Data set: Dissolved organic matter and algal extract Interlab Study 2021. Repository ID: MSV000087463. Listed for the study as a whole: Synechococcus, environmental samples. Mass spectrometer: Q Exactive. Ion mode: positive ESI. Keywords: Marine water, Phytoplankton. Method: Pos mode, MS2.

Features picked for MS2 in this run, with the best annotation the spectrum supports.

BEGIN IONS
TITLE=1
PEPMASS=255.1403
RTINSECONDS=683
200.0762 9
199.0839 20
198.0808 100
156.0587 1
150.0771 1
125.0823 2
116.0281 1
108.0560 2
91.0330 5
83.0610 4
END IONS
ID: No annotation.

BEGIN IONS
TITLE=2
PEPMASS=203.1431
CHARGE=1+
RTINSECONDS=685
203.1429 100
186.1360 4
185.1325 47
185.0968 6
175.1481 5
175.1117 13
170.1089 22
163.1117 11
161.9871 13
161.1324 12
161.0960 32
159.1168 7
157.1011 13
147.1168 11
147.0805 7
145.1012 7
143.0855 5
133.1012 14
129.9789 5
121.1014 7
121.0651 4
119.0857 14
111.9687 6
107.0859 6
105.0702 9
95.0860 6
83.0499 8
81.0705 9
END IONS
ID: Ion formula C14H19O+; adduct and structure open.
Assigned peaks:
- m/z 203.1429 C14H19O+ (precursor)
- m/z 185.1325 C14H17+
- m/z 175.1481 C13H19+
- m/z 175.1117 C12H15O+
- m/z 170.1089 C13H14+•
- m/z 163.1117 C11H15O+
- m/z 161.1324 C12H17+
- m/z 161.0960 C11H13O+
- m/z 159.1168 C12H15+
- m/z 157.1011 C12H13+
- m/z 147.1168 C11H15+
- m/z 147.0805 C10H11O+
- m/z 145.1012 C11H13+
- m/z 143.0855 C11H11+
- m/z 121.0651 C8H9O+
- m/z 119.0857 C9H11+
- m/z 107.0859 C8H11+
- m/z 105.0702 C8H9+
- m/z 95.0860 C7H11+
- m/z 83.0499 C5H7O+
- m/z 81.0705 C6H9+

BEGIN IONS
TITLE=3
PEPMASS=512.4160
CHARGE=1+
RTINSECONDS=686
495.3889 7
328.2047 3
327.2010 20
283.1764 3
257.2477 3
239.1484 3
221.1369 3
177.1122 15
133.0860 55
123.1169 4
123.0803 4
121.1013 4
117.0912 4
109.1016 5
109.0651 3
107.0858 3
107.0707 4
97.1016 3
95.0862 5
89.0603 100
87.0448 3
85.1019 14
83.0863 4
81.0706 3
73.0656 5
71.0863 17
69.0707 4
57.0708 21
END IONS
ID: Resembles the [M+NH4]+ spectrum of Polidocanol (CCCCCCCCCCCCOCCOCCOCCOCCOCCOCCOCCOCCOCCO, m/z 600.4681); the precursor differs by -C4H8O2. That gives C26H54O8 ([M+NH4]+). The link is tentative.
Assigned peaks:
- m/z 495.3889 C26H55O8+
- m/z 283.1764 C12H27O7+
- m/z 257.2477 C16H33O2+
- m/z 177.1122 C8H17O4+
- m/z 117.0912 C6H13O2+
- m/z 107.0707 C4H11O3+
- m/z 97.1016 C7H13+
- m/z 89.0603 C4H9O2+
- m/z 87.0448 C4H7O2+
- m/z 85.1019 C6H13+
- m/z 83.0863 C6H11+
- m/z 73.0656 C4H9O+
- m/z 71.0863 C5H11+
- m/z 69.0707 C5H9+
- m/z 57.0708 C4H9+

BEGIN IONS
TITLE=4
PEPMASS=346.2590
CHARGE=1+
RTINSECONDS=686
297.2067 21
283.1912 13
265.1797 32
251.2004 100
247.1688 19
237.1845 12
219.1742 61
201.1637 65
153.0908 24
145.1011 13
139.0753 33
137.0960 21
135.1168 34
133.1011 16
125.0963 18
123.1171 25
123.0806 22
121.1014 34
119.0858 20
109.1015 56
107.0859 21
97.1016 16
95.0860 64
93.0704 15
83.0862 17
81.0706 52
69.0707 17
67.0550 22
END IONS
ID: C18H36NO5+; most likely C18H32O5 as [M+NH4]+. No structure assigned.
Assigned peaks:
- m/z 297.2067 C17H29O4+
- m/z 283.1912 C16H27O4+
- m/z 265.1797 C16H25O3+
- m/z 251.2004 C16H27O2+
- m/z 219.1742 C15H23O+
- m/z 201.1637 C15H21+
- m/z 153.0908 C9H13O2+
- m/z 145.1011 C11H13+
- m/z 139.0753 C8H11O2+
- m/z 137.0960 C9H13O+
- m/z 135.1168 C10H15+
- m/z 125.0963 C8H13O+
- m/z 123.1171 C9H15+
- m/z 119.0858 C9H11+
- m/z 109.1015 C8H13+
- m/z 107.0859 C8H11+
- m/z 97.1016 C7H13+
- m/z 95.0860 C7H11+
- m/z 93.0704 C7H9+
- m/z 83.0862 C6H11+
- m/z 81.0706 C6H9+
- m/z 69.0707 C5H9+
- m/z 67.0550 C5H7+

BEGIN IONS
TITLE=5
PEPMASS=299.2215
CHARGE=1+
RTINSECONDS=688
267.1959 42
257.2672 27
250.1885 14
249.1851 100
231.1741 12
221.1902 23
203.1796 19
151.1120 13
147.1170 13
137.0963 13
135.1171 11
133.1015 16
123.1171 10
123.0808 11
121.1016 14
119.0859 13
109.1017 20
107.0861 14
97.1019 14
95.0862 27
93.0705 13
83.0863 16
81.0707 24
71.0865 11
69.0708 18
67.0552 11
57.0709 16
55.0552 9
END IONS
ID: Ion formula C17H31O4+; adduct and structure open.
Assigned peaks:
- m/z 267.1959 C16H27O3+
- m/z 249.1851 C16H25O2+
- m/z 231.1741 C16H23O+
- m/z 221.1902 C15H25O+
- m/z 203.1796 C15H23+
- m/z 151.1120 C10H15O+
- m/z 147.1170 C11H15+
- m/z 137.0963 C9H13O+
- m/z 135.1171 C10H15+
- m/z 123.1171 C9H15+
- m/z 119.0859 C9H11+
- m/z 109.1017 C8H13+
- m/z 107.0861 C8H11+
- m/z 97.1019 C7H13+
- m/z 95.0862 C7H11+
- m/z 93.0705 C7H9+
- m/z 83.0863 C6H11+
- m/z 81.0707 C6H9+
- m/z 71.0865 C5H11+
- m/z 69.0708 C5H9+
- m/z 67.0552 C5H7+
- m/z 57.0709 C4H9+
- m/z 55.0552 C4H7+

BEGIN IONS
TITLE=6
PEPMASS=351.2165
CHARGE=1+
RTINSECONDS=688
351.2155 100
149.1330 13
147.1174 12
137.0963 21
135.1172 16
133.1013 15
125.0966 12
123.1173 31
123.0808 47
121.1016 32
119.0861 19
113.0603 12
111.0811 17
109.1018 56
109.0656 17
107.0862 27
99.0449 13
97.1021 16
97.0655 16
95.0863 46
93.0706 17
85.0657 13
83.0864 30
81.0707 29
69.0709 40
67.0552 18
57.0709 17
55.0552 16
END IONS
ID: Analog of 1,5,9-trihydroxy-5,7,7-trimethyl-4,5a,6,8,8a,9-hexahydro-1H-azuleno[5,6-c]furan-3-one (CC1(C)CC2C(O)C3=C(CC(C)(O)C2C1)C(=O)OC3O); mass difference +68.0626, +C5H8. Ion C20H31O5+, neutral C20H30O5. The link is tentative.
Assigned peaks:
- m/z 351.2155 C20H31O5+ (precursor)
- m/z 149.1330 C11H17+
- m/z 147.1174 C11H15+
- m/z 135.1172 C10H15+
- m/z 125.0966 C8H13O+
- m/z 123.1173 C9H15+
- m/z 119.0861 C9H11+
- m/z 111.0811 C7H11O+
- m/z 109.1018 C8H13+
- m/z 109.0656 C7H9O+
- m/z 107.0862 C8H11+
- m/z 97.1021 C7H13+
- m/z 97.0655 C6H9O+
- m/z 95.0863 C7H11+
- m/z 93.0706 C7H9+
- m/z 85.0657 C5H9O+
- m/z 83.0864 C6H11+
- m/z 81.0707 C6H9+
- m/z 69.0709 C5H9+
- m/z 67.0552 C5H7+
- m/z 57.0709 C4H9+
- m/z 55.0552 C4H7+

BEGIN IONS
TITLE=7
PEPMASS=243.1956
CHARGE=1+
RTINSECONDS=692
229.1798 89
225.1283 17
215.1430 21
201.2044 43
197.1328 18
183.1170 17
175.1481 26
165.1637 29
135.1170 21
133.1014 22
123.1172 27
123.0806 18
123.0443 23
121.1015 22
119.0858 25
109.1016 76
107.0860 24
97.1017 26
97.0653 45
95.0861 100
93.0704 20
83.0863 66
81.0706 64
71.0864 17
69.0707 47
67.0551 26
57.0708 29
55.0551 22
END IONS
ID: C14H27O3+; most likely C14H26O3 as [M+H]+. No structure assigned.
Possible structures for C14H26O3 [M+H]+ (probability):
- methyl 11-oxotridecanoate, CCC(=O)CCCCCCCCCC(=O)OC: 0.13
- other: 0.87
Assigned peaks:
- m/z 229.1798 C13H25O3+
- m/z 175.1481 C13H19+
- m/z 165.1637 C12H21+
- m/z 123.1172 C9H15+
- m/z 119.0858 C9H11+
- m/z 109.1016 C8H13+
- m/z 107.0860 C8H11+
- m/z 97.1017 C7H13+
- m/z 97.0653 C6H9O+
- m/z 95.0861 C7H11+
- m/z 93.0704 C7H9+
- m/z 83.0863 C6H11+
- m/z 81.0706 C6H9+
- m/z 71.0864 C5H11+
- m/z 69.0707 C5H9+
- m/z 67.0551 C5H7+
- m/z 57.0708 C4H9+
- m/z 55.0551 C4H7+

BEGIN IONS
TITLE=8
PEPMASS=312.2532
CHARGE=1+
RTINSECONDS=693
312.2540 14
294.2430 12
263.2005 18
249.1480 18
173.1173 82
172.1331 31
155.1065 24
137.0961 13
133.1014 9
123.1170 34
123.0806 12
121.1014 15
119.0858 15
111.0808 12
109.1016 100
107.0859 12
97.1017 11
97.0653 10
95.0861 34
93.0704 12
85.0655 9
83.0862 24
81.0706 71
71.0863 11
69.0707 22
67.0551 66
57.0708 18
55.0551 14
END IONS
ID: Ion formula C18H34NO3+; adduct and structure open.
Assigned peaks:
- m/z 312.2540 C18H34NO3+ (precursor)
- m/z 294.2430 C18H32NO2+
- m/z 263.2005 C17H27O2+
- m/z 173.1173 C9H17O3+
- m/z 172.1331 C9H18NO2+
- m/z 155.1065 C9H15O2+
- m/z 137.0961 C9H13O+
- m/z 123.1170 C9H15+
- m/z 119.0858 C9H11+
- m/z 111.0808 C7H11O+
- m/z 109.1016 C8H13+
- m/z 107.0859 C8H11+
- m/z 97.1017 C7H13+
- m/z 97.0653 C6H9O+
- m/z 95.0861 C7H11+
- m/z 93.0704 C7H9+
- m/z 85.0655 C5H9O+
- m/z 83.0862 C6H11+
- m/z 81.0706 C6H9+
- m/z 71.0863 C5H11+
- m/z 69.0707 C5H9+
- m/z 67.0551 C5H7+
- m/z 57.0708 C4H9+
- m/z 55.0551 C4H7+

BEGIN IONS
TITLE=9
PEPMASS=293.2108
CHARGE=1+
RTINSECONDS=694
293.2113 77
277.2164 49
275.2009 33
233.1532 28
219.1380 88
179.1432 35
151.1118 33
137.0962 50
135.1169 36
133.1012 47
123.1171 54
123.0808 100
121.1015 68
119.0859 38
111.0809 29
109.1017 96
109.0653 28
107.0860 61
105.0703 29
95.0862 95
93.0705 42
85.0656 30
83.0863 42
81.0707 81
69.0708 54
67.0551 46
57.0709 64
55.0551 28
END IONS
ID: Ion formula probably C18H29O3+.
Assigned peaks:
- m/z 293.2113 C18H29O3+ (precursor)
- m/z 275.2009 C18H27O2+
- m/z 219.1380 C14H19O2+
- m/z 179.1432 C12H19O+
- m/z 151.1118 C10H15O+
- m/z 137.0962 C9H13O+
- m/z 135.1169 C10H15+
- m/z 123.1171 C9H15+
- m/z 119.0859 C9H11+
- m/z 111.0809 C7H11O+
- m/z 109.1017 C8H13+
- m/z 109.0653 C7H9O+
- m/z 107.0860 C8H11+
- m/z 105.0703 C8H9+
- m/z 95.0862 C7H11+
- m/z 93.0705 C7H9+
- m/z 85.0656 C5H9O+
- m/z 83.0863 C6H11+
- m/z 81.0707 C6H9+
- m/z 69.0708 C5H9+
- m/z 67.0551 C5H7+
- m/z 57.0709 C4H9+
- m/z 55.0551 C4H7+

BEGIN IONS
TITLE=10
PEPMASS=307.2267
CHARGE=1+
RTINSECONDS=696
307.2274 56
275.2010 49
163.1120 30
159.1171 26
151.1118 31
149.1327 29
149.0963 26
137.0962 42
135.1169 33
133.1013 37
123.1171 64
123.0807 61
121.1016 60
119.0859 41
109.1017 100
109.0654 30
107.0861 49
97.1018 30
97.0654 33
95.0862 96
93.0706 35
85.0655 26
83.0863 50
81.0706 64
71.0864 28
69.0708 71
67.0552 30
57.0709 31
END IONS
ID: Ion formula C19H31O3+; adduct and structure open.
Assigned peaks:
- m/z 307.2274 C19H31O3+ (precursor)
- m/z 275.2010 C18H27O2+
- m/z 163.1120 C11H15O+
- m/z 159.1171 C12H15+
- m/z 151.1118 C10H15O+
- m/z 149.1327 C11H17+
- m/z 149.0963 C10H13O+
- m/z 137.0962 C9H13O+
- m/z 135.1169 C10H15+
- m/z 123.1171 C9H15+
- m/z 119.0859 C9H11+
- m/z 109.1017 C8H13+
- m/z 109.0654 C7H9O+
- m/z 107.0861 C8H11+
- m/z 97.1018 C7H13+
- m/z 97.0654 C6H9O+
- m/z 95.0862 C7H11+
- m/z 93.0706 C7H9+
- m/z 85.0655 C5H9O+
- m/z 83.0863 C6H11+
- m/z 81.0706 C6H9+
- m/z 71.0864 C5H11+
- m/z 69.0708 C5H9+
- m/z 67.0552 C5H7+
- m/z 57.0709 C4H9+

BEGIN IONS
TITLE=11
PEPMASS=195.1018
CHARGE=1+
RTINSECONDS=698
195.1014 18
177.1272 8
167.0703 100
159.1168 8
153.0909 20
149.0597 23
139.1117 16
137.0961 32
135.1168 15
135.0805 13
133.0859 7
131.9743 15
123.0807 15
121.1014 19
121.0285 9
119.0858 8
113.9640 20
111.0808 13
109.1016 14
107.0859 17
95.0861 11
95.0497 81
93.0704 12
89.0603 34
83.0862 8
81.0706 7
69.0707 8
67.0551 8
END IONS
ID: Ion formula C11H15O3+; adduct and structure open.
Assigned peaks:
- m/z 195.1014 C11H15O3+ (precursor)
- m/z 167.0703 C9H11O3+
- m/z 153.0909 C9H13O2+
- m/z 149.0597 C9H9O2+
- m/z 139.1117 C9H15O+
- m/z 137.0961 C9H13O+
- m/z 135.0805 C9H11O+
- m/z 121.0285 C7H5O2+
- m/z 119.0858 C9H11+
- m/z 111.0808 C7H11O+
- m/z 109.1016 C8H13+
- m/z 107.0859 C8H11+
- m/z 95.0861 C7H11+
- m/z 95.0497 C6H7O+
- m/z 93.0704 C7H9+
- m/z 83.0862 C6H11+
- m/z 81.0706 C6H9+
- m/z 69.0707 C5H9+
- m/z 67.0551 C5H7+

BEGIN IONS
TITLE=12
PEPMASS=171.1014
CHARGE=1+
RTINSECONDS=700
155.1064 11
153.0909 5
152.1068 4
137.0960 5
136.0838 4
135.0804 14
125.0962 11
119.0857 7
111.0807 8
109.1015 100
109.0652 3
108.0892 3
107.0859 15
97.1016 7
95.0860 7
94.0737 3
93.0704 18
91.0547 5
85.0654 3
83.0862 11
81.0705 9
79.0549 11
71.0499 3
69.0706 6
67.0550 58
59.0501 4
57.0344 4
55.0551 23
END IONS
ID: Level 3: related to FA 9:2, with +O (+15.9949 Da). Ion C9H15O3+, neutral C9H14O3. Treat the relationship as a lead only.
Assigned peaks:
- m/z 153.0909 C9H13O2+
- m/z 135.0804 C9H11O+
- m/z 125.0962 C8H13O+
- m/z 111.0807 C7H11O+
- m/z 109.1015 C8H13+
- m/z 109.0652 C7H9O+
- m/z 107.0859 C8H11+
- m/z 95.0860 C7H11+
- m/z 93.0704 C7H9+
- m/z 91.0547 C7H7+
- m/z 85.0654 C5H9O+
- m/z 83.0862 C6H11+
- m/z 81.0705 C6H9+
- m/z 79.0549 C6H7+
- m/z 71.0499 C4H7O+
- m/z 69.0706 C5H9+
- m/z 67.0550 C5H7+
- m/z 59.0501 C3H7O+
- m/z 57.0344 C3H5O+
- m/z 55.0551 C4H7+

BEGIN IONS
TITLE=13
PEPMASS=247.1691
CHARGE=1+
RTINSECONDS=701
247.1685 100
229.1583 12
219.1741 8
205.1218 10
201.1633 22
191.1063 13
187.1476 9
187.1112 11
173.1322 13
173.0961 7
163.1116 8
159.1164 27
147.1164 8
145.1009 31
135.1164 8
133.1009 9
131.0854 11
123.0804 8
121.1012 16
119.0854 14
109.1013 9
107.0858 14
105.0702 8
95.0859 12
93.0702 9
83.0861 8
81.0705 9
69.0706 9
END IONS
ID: Ion formula C16H23O2+; adduct and structure open.
Assigned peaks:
- m/z 247.1685 C16H23O2+ (precursor)
- m/z 219.1741 C15H23O+
- m/z 191.1063 C12H15O2+
- m/z 173.1322 C13H17+
- m/z 173.0961 C12H13O+
- m/z 163.1116 C11H15O+
- m/z 159.1164 C12H15+
- m/z 147.1164 C11H15+
- m/z 145.1009 C11H13+
- m/z 135.1164 C10H15+
- m/z 131.0854 C10H11+
- m/z 119.0854 C9H11+
- m/z 109.1013 C8H13+
- m/z 107.0858 C8H11+
- m/z 105.0702 C8H9+
- m/z 95.0859 C7H11+
- m/z 93.0702 C7H9+
- m/z 83.0861 C6H11+
- m/z 81.0705 C6H9+
- m/z 69.0706 C5H9+

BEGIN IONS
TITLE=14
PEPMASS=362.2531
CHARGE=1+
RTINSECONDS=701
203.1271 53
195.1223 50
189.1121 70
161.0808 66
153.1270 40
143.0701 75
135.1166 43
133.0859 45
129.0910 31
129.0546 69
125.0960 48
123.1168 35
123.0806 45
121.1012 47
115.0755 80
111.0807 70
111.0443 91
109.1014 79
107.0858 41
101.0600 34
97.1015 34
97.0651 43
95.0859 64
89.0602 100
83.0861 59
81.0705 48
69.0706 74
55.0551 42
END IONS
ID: C18H36NO6+; most likely C18H32O6 as [M+NH4]+. No structure assigned.
Assigned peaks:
- m/z 195.1223 C8H19O5+
- m/z 189.1121 C9H17O4+
- m/z 161.0808 C7H13O4+
- m/z 153.1270 C10H17O+
- m/z 143.0701 C7H11O3+
- m/z 135.1166 C10H15+
- m/z 129.0910 C7H13O2+
- m/z 129.0546 C6H9O3+
- m/z 125.0960 C8H13O+
- m/z 123.1168 C9H15+
- m/z 115.0755 C6H11O2+
- m/z 111.0807 C7H11O+
- m/z 111.0443 C6H7O2+
- m/z 109.1014 C8H13+
- m/z 107.0858 C8H11+
- m/z 101.0600 C5H9O2+
- m/z 97.1015 C7H13+
- m/z 97.0651 C6H9O+
- m/z 95.0859 C7H11+
- m/z 89.0602 C4H9O2+
- m/z 83.0861 C6H11+
- m/z 81.0705 C6H9+
- m/z 69.0706 C5H9+
- m/z 55.0551 C4H7+

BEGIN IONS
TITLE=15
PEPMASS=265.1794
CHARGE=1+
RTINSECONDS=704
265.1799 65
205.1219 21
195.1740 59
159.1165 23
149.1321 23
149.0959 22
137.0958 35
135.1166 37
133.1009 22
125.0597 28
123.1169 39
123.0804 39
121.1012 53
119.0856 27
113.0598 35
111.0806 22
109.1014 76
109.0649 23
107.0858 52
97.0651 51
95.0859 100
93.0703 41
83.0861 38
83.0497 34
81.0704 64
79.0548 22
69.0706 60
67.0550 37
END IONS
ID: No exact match. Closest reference: 4,4a-Dimethyl-6-prop-1-en-2-yl-1,3,4,5,6,7-hexahydronaphthalen-2-one, C=C(C)C1CC=C2CC(=O)CC(C)C2(C)C1 ([M+H]+ 219.1743), shifted by +46.0055 (+CH2O2). Likely C16H24O3, observed as [M+H]+. The scaffold is a hypothesis.
Assigned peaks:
- m/z 265.1799 C16H25O3+ (precursor)
- m/z 159.1165 C12H15+
- m/z 149.1321 C11H17+
- m/z 149.0959 C10H13O+
- m/z 137.0958 C9H13O+
- m/z 135.1166 C10H15+
- m/z 125.0597 C7H9O2+
- m/z 123.1169 C9H15+
- m/z 119.0856 C9H11+
- m/z 113.0598 C6H9O2+
- m/z 111.0806 C7H11O+
- m/z 109.1014 C8H13+
- m/z 109.0649 C7H9O+
- m/z 107.0858 C8H11+
- m/z 97.0651 C6H9O+
- m/z 95.0859 C7H11+
- m/z 93.0703 C7H9+
- m/z 83.0861 C6H11+
- m/z 83.0497 C5H7O+
- m/z 81.0704 C6H9+
- m/z 79.0548 C6H7+
- m/z 69.0706 C5H9+
- m/z 67.0550 C5H7+

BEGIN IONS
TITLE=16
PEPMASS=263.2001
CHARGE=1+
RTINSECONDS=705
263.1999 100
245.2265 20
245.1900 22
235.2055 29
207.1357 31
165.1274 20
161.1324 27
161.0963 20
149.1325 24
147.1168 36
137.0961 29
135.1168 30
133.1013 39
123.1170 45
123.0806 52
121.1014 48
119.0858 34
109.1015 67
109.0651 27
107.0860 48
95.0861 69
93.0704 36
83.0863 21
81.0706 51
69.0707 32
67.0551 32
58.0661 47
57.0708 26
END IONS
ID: Ion formula C17H27O2+; adduct and structure open.
Assigned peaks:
- m/z 263.1999 C17H27O2+ (precursor)
- m/z 245.1900 C17H25O+
- m/z 235.2055 C16H27O+
- m/z 165.1274 C11H17O+
- m/z 161.1324 C12H17+
- m/z 161.0963 C11H13O+
- m/z 149.1325 C11H17+
- m/z 147.1168 C11H15+
- m/z 137.0961 C9H13O+
- m/z 135.1168 C10H15+
- m/z 123.1170 C9H15+
- m/z 119.0858 C9H11+
- m/z 109.1015 C8H13+
- m/z 109.0651 C7H9O+
- m/z 107.0860 C8H11+
- m/z 95.0861 C7H11+
- m/z 93.0704 C7H9+
- m/z 83.0863 C6H11+
- m/z 81.0706 C6H9+
- m/z 69.0707 C5H9+
- m/z 67.0551 C5H7+
- m/z 57.0708 C4H9+

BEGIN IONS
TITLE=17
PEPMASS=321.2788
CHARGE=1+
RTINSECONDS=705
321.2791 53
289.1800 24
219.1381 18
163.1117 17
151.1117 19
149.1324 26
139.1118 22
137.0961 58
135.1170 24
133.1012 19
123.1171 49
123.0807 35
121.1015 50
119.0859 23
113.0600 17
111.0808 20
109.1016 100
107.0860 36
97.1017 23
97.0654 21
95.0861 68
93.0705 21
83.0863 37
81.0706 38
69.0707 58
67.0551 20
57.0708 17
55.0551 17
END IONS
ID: Ion formula C21H37O2+; adduct and structure open.
Assigned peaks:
- m/z 321.2791 C21H37O2+ (precursor)
- m/z 163.1117 C11H15O+
- m/z 151.1117 C10H15O+
- m/z 149.1324 C11H17+
- m/z 139.1118 C9H15O+
- m/z 137.0961 C9H13O+
- m/z 135.1170 C10H15+
- m/z 123.1171 C9H15+
- m/z 119.0859 C9H11+
- m/z 113.0600 C6H9O2+
- m/z 111.0808 C7H11O+
- m/z 109.1016 C8H13+
- m/z 107.0860 C8H11+
- m/z 97.1017 C7H13+
- m/z 97.0654 C6H9O+
- m/z 95.0861 C7H11+
- m/z 93.0705 C7H9+
- m/z 83.0863 C6H11+
- m/z 81.0706 C6H9+
- m/z 69.0707 C5H9+
- m/z 67.0551 C5H7+
- m/z 57.0708 C4H9+
- m/z 55.0551 C4H7+

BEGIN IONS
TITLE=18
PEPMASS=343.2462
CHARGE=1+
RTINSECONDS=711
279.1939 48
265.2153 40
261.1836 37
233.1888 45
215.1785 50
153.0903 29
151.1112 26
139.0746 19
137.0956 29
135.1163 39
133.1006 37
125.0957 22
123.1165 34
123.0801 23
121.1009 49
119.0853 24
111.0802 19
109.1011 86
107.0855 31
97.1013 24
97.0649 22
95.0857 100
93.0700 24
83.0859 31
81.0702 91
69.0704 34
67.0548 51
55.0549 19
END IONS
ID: C19H35O5+; most likely C19H34O5 as [M+H]+. No structure assigned. Class: Fatty Acyls.
Assigned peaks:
- m/z 137.0956 C9H13O+
- m/z 135.1163 C10H15+
- m/z 125.0957 C8H13O+
- m/z 123.1165 C9H15+
- m/z 119.0853 C9H11+
- m/z 111.0802 C7H11O+
- m/z 109.1011 C8H13+
- m/z 107.0855 C8H11+
- m/z 97.1013 C7H13+
- m/z 97.0649 C6H9O+
- m/z 95.0857 C7H11+
- m/z 93.0700 C7H9+
- m/z 83.0859 C6H11+
- m/z 81.0702 C6H9+
- m/z 69.0704 C5H9+
- m/z 67.0548 C5H7+
- m/z 55.0549 C4H7+

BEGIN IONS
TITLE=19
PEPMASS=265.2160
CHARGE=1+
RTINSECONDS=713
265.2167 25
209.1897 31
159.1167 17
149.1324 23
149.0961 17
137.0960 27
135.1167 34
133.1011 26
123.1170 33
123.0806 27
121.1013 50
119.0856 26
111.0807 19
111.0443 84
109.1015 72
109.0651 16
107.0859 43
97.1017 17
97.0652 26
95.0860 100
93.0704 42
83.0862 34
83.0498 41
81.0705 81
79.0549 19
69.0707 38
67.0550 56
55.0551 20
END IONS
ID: Ion formula C17H29O2+; adduct and structure open. Possibly an in-source product of 18.
Assigned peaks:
- m/z 265.2167 C17H29O2+ (precursor)
- m/z 209.1897 C14H25O+
- m/z 149.1324 C11H17+
- m/z 149.0961 C10H13O+
- m/z 137.0960 C9H13O+
- m/z 135.1167 C10H15+
- m/z 123.1170 C9H15+
- m/z 119.0856 C9H11+
- m/z 111.0807 C7H11O+
- m/z 111.0443 C6H7O2+
- m/z 109.1015 C8H13+
- m/z 109.0651 C7H9O+
- m/z 107.0859 C8H11+
- m/z 97.1017 C7H13+
- m/z 97.0652 C6H9O+
- m/z 95.0860 C7H11+
- m/z 93.0704 C7H9+
- m/z 83.0862 C6H11+
- m/z 83.0498 C5H7O+
- m/z 81.0705 C6H9+
- m/z 79.0549 C6H7+
- m/z 69.0707 C5H9+
- m/z 67.0550 C5H7+
- m/z 55.0551 C4H7+

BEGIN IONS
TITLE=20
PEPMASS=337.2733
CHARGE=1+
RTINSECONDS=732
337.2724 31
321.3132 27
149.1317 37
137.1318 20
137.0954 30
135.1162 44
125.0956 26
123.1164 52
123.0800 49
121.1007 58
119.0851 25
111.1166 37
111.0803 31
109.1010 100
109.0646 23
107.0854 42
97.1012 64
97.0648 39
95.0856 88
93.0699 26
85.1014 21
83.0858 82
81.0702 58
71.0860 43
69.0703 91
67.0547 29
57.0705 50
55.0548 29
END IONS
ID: Ion formula C21H37O3+; adduct and structure open.
Assigned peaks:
- m/z 337.2724 C21H37O3+ (precursor)
- m/z 125.0956 C8H13O+
- m/z 123.1164 C9H15+
- m/z 119.0851 C9H11+
- m/z 111.1166 C8H15+
- m/z 111.0803 C7H11O+
- m/z 109.1010 C8H13+
- m/z 109.0646 C7H9O+
- m/z 107.0854 C8H11+
- m/z 97.1012 C7H13+
- m/z 97.0648 C6H9O+
- m/z 95.0856 C7H11+
- m/z 93.0699 C7H9+
- m/z 85.1014 C6H13+
- m/z 83.0858 C6H11+
- m/z 81.0702 C6H9+
- m/z 71.0860 C5H11+
- m/z 69.0703 C5H9+
- m/z 67.0547 C5H7+
- m/z 57.0705 C4H9+
- m/z 55.0548 C4H7+

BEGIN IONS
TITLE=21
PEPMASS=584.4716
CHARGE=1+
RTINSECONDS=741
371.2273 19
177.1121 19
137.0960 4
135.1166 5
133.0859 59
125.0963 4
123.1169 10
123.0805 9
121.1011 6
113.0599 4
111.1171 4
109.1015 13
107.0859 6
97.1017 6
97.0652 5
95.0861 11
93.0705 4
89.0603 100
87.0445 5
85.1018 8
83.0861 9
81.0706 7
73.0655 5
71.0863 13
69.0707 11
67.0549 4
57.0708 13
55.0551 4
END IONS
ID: C30H66NO9+; most likely C30H62O9 as [M+NH4]+. No structure assigned. Class: Organooxygen compounds.
Possible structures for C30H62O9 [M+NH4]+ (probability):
- CCCCCCCCCCCCCCOCCOCCOCCOCCOCCOCCOCCOCCO: 0.62
- other: 0.38
Assigned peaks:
- m/z 371.2273 C16H35O9+
- m/z 177.1121 C8H17O4+
- m/z 135.1166 C10H15+
- m/z 123.1169 C9H15+
- m/z 113.0599 C6H9O2+
- m/z 111.1171 C8H15+
- m/z 109.1015 C8H13+
- m/z 107.0859 C8H11+
- m/z 97.1017 C7H13+
- m/z 97.0652 C6H9O+
- m/z 95.0861 C7H11+
- m/z 89.0603 C4H9O2+
- m/z 87.0445 C4H7O2+
- m/z 85.1018 C6H13+
- m/z 83.0861 C6H11+
- m/z 81.0706 C6H9+
- m/z 73.0655 C4H9O+
- m/z 71.0863 C5H11+
- m/z 69.0707 C5H9+
- m/z 67.0549 C5H7+
- m/z 57.0708 C4H9+
- m/z 55.0551 C4H7+

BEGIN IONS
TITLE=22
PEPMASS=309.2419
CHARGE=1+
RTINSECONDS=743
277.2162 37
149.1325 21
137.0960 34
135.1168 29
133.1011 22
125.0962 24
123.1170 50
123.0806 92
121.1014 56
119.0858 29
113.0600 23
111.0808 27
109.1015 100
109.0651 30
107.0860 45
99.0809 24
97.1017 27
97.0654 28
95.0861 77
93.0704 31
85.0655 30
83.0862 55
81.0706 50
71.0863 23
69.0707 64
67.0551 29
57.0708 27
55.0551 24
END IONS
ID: Ion formula C19H33O3+; adduct and structure open.
Assigned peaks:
- m/z 277.2162 C18H29O2+
- m/z 149.1325 C11H17+
- m/z 137.0960 C9H13O+
- m/z 135.1168 C10H15+
- m/z 125.0962 C8H13O+
- m/z 123.1170 C9H15+
- m/z 119.0858 C9H11+
- m/z 113.0600 C6H9O2+
- m/z 111.0808 C7H11O+
- m/z 109.1015 C8H13+
- m/z 109.0651 C7H9O+
- m/z 107.0860 C8H11+
- m/z 99.0809 C6H11O+
- m/z 97.1017 C7H13+
- m/z 97.0654 C6H9O+
- m/z 95.0861 C7H11+
- m/z 93.0704 C7H9+
- m/z 85.0655 C5H9O+
- m/z 83.0862 C6H11+
- m/z 81.0706 C6H9+
- m/z 71.0863 C5H11+
- m/z 69.0707 C5H9+
- m/z 67.0551 C5H7+
- m/z 57.0708 C4H9+
- m/z 55.0551 C4H7+
